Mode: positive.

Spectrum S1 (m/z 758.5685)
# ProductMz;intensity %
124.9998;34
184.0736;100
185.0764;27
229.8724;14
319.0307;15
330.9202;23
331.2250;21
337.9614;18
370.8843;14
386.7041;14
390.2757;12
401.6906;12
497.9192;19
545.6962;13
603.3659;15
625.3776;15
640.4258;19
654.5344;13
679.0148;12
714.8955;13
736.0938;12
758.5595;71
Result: Assigned ions: 390.2757 C20H41NO4P+, 331.2250 C21H31O3+, 184.0736 C5H15NO4P+, 124.9998 C2H6O4P+. PC 34:2, C42H80NO8P, [M+H]+; phosphatidylcholine by its class-specific fragments. Only the total of carbons and double bonds is known. It comes off at 8.0 min.

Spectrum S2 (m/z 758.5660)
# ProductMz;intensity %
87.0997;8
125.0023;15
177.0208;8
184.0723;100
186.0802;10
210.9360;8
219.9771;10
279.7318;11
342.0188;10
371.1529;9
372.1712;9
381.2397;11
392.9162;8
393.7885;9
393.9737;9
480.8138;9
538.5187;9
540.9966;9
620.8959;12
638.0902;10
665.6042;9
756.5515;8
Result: Assigned ions: 665.6042 C42H81O5+, 538.5187 C34H68NO3+, 381.2397 C18H38O6P+, 184.0723 C5H15NO4P+. [M+H]+ of PC 34:2, C42H80NO8P (rule-based lipid annotation). It comes off at 8.0 min.

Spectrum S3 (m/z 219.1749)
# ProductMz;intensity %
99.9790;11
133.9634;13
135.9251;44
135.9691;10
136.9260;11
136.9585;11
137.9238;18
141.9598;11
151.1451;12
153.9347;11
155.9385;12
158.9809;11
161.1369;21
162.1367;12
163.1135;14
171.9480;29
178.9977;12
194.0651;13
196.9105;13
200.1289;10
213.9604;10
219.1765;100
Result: Unknown. It comes off at 8.1 min.

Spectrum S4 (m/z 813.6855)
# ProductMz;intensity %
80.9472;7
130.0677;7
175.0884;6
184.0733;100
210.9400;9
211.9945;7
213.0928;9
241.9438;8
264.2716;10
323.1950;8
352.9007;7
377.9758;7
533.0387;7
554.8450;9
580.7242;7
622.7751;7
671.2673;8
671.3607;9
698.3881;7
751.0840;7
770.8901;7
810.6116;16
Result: Fragments are those of a sphingomyelin. Mass fits SM 42:2;O2, C47H93N2O6P, as [M+H]+. Only the total of carbons and double bonds is known. It comes off at 8.2 min.

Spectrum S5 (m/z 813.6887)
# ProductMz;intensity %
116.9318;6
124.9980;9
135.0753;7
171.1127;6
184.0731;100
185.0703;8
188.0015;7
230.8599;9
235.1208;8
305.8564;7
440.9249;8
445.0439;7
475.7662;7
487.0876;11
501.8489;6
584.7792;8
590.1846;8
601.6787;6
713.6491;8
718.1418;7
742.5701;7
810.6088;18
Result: Fragment formulas: 185.0703 C11H9N2O+, 184.0731 C5H15NO4P+, 124.9980 C4HN2O3+. Fragments are those of a sphingomyelin. Mass fits SM 42:2;O2, C47H93N2O6P, as [M+H]+. Only the total of carbons and double bonds is known. It comes off at 8.3 min.

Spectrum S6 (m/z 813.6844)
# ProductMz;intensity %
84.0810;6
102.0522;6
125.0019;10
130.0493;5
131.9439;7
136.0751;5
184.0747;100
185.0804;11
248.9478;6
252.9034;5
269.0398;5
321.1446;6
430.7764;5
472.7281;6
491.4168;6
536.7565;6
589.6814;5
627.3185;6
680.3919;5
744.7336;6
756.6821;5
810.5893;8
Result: Main product ions: 184.0747 C12H10NO+, 136.0751 C8H10NO+, 130.0493 C5H8NO3+, 84.0810 C5H10N+. sphingomyelin; SM 42:2;O2; C47H93N2O6P; [M+H]+. Sum composition; the individual chains are not resolved. It comes off at 8.3 min.

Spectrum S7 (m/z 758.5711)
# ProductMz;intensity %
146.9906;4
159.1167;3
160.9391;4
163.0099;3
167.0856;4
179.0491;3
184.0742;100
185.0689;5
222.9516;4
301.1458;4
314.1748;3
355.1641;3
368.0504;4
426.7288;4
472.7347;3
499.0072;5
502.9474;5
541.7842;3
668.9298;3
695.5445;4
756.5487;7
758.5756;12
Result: Fragment formulas: 184.0742 C5H15NO4P+, 167.0856 C13H11+. Lipid: PC 34:2 (C42H80NO8P, [M+H]+). Only the total of carbons and double bonds is known. It comes off at 8.4 min.

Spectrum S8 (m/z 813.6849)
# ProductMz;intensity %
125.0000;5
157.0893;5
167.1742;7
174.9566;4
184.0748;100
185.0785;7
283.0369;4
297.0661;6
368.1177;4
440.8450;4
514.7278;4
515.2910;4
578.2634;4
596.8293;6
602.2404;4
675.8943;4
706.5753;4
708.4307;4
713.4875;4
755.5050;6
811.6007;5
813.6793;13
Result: Assigned ions: 184.0748 C12H10NO+, 125.0000 C2H6O4P+. SM 42:2;O2, C47H93N2O6P, [M+H]+; sphingomyelin by its class-specific fragments. Sum composition; the individual chains are not resolved. It comes off at 8.4 min.

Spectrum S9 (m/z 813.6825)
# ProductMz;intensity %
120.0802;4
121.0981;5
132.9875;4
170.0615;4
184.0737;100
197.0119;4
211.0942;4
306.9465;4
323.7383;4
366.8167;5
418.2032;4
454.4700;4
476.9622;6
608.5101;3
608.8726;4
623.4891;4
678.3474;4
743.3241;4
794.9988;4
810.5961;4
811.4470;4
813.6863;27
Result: Lipid: SM 42:2;O2 (C47H93N2O6P, [M+H]+). Sum composition; the individual chains are not resolved. It comes off at 8.4 min.

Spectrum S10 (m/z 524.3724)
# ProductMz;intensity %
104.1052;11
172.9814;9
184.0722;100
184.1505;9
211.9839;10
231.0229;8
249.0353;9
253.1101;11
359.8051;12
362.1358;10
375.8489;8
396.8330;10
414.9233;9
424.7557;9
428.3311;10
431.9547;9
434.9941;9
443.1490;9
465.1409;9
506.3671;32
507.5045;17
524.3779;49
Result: Ion formula C26H55NO7P+; adduct and structure open. Likely class: Glycerophospholipids. Confidence 0.98. It comes off at 8.7 min.

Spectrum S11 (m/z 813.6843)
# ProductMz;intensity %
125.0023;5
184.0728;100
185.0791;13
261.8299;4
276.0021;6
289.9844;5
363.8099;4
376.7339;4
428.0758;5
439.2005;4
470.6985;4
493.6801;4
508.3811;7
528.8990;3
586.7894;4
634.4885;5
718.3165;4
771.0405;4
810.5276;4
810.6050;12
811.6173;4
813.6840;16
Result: [M+H]+ of SM 42:2;O2, C47H93N2O6P (rule-based lipid annotation). Sum composition; the individual chains are not resolved. It comes off at 8.9 min.

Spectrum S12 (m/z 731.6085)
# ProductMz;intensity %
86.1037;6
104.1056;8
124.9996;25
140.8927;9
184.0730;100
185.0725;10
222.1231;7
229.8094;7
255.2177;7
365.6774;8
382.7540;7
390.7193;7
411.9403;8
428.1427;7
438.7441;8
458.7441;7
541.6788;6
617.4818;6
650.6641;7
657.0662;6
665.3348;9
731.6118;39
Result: Lipid: SM 36:1;O2 (C41H83N2O6P, [M+H]+). It comes off at 9.1 min.

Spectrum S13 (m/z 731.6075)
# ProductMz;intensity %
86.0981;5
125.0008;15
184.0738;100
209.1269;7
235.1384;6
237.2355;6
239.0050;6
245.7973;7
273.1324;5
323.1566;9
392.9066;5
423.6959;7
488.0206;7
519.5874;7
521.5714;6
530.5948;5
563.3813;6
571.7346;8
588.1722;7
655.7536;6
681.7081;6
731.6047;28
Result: Fragment formulas: 519.5874 C37H75+, 184.0738 C5H15NO4P+. SM 36:1;O2, C41H83N2O6P, [M+H]+; sphingomyelin by its class-specific fragments. Only the total of carbons and double bonds is known. It comes off at 9.1 min.

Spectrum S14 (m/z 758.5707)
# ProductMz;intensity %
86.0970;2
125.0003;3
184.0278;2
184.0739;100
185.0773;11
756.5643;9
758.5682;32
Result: [M+H]+ of PC 34:2, C42H80NO8P (rule-based lipid annotation). Sum composition; the individual chains are not resolved. It comes off at 9.1 min.

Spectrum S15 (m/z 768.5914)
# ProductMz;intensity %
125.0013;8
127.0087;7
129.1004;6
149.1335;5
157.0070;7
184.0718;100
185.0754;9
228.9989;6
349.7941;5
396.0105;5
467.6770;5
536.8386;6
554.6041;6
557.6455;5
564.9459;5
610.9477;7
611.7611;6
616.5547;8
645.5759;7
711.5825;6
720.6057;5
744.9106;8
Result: ether phosphatidylcholine; PC O-36:4; C44H82NO7P; [M+H]+. It comes off at 9.2 min.

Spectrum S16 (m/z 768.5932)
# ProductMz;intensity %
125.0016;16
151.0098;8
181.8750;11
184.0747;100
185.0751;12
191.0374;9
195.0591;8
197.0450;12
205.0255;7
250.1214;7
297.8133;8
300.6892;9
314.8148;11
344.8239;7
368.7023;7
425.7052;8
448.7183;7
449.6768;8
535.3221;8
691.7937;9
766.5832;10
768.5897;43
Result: Peaks explained: 205.0255 C7H10O5P+, 184.0747 C12H10NO+. [M+H]+ of PC O-36:4, C44H82NO7P (rule-based lipid annotation). Sum composition; the individual chains are not resolved. It comes off at 9.2 min.

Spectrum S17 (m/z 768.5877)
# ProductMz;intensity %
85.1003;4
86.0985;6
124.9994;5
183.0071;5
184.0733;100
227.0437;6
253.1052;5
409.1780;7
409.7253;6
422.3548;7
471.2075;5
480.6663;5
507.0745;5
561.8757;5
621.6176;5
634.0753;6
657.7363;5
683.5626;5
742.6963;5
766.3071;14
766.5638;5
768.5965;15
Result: Lipid: PC O-36:4 (C44H82NO7P, [M+H]+). Sum composition; the individual chains are not resolved. It comes off at 9.2 min.

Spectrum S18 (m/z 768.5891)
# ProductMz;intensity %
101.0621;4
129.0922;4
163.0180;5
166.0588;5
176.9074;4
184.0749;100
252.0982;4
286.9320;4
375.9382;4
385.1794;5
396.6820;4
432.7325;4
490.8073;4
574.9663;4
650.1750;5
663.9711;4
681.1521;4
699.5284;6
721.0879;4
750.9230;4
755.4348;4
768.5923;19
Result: Assigned ions: 699.5284 C40H76O7P+, 184.0749 C12H10NO+. Lipid: PC O-36:4 (C44H82NO7P, [M+H]+). It comes off at 9.3 min.

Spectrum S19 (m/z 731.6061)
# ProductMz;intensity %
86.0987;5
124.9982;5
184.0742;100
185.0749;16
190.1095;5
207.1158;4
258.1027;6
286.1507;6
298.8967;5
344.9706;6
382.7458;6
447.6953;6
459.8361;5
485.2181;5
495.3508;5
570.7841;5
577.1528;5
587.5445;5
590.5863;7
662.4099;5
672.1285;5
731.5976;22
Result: Assigned ions: 590.5863 C39H76NO2+, 207.1158 C16H15+, 184.0742 C5H15NO4P+, 124.9982 C4HN2O3+. Ion formula C41H84N2O6P+; adduct and structure open. Likely class: Sphingolipids. Confidence 1.00. It comes off at 9.3 min.

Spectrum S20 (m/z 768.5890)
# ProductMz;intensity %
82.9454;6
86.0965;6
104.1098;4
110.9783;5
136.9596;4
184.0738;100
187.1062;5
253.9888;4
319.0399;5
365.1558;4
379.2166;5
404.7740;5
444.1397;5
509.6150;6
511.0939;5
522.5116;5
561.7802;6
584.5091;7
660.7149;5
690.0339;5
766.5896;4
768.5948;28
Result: Fragment formulas: 184.0738 C5H15NO4P+, 86.0965 C5H12N+. ether phosphatidylcholine; PC O-36:4; C44H82NO7P; [M+H]+. Sum composition; the individual chains are not resolved. It comes off at 9.3 min.

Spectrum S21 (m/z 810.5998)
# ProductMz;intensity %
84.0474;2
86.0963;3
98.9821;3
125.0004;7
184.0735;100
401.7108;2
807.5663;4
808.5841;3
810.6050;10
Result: Main product ions: 184.0735 C5H15NO4P+, 125.0004 C2H6O4P+. PC 38:4, C46H84NO8P, [M+H]+; phosphatidylcholine by its class-specific fragments. It comes off at 9.3 min.

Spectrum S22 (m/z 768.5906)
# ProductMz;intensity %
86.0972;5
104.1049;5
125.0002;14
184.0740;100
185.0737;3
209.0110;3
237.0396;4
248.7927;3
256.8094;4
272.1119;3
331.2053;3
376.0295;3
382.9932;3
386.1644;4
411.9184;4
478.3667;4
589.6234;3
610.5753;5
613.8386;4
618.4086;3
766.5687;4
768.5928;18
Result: Assigned ions: 610.5753 C38H76NO4+, 184.0740 C5H15NO4P+, 125.0002 C2H6O4P+, 86.0972 C5H12N+. Lipid: PC O-36:4 (C44H82NO7P, [M+H]+). Only the total of carbons and double bonds is known. It comes off at 9.3 min.

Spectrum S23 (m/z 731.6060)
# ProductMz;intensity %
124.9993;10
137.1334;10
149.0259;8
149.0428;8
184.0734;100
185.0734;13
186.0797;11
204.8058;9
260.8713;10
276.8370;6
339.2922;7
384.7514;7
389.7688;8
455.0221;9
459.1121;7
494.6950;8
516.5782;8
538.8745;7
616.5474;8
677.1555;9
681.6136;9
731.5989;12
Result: Fragments: 184.0734 C5H15NO4P+, 137.1334 C10H17+, 124.9993 C2H6O4P+. Fragments are those of a sphingomyelin. Mass fits SM 36:1;O2, C41H83N2O6P, as [M+H]+. It comes off at 9.3 min.

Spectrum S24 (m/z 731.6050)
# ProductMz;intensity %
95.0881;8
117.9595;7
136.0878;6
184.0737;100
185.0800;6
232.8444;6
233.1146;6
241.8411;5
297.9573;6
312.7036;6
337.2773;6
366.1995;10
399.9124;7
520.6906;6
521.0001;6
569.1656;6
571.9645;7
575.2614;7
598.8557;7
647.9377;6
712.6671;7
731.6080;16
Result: Fragments are those of a sphingomyelin. Mass fits SM 36:1;O2, C41H83N2O6P, as [M+H]+. Only the total of carbons and double bonds is known. It comes off at 9.3 min.

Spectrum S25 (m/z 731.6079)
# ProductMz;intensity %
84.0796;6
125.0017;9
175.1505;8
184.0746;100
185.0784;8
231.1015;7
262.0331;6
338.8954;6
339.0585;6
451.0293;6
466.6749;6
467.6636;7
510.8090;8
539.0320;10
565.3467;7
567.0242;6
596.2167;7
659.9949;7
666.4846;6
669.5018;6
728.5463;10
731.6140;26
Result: Level 3: SM 36:1;O2 | C41H83N2O6P | [M+H]+. Sum composition; the individual chains are not resolved. It comes off at 9.4 min.

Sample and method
Instrument: maXis 4G
Study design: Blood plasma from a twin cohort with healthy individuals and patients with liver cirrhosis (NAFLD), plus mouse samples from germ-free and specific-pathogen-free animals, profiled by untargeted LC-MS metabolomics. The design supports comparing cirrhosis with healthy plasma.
Run details: run type: blank
Dataset: Nobel twin study blood plasma
